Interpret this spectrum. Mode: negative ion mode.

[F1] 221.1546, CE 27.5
59.014 / 2 (C2H3O2-), 164.084 / 2 (C10H12O2-•), 205.123 / 1 (C13H17O2- loss of CH4), 206.127 / 1, 207.139 / 1 (C13H19O2- loss of CH2), 221.155 / 100 (C14H21O2- (precursor))
Annotation?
The ion is C14H21O2-.

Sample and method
Study organism: Sagittaria trifolia
MS platform: Q Exactive
Project: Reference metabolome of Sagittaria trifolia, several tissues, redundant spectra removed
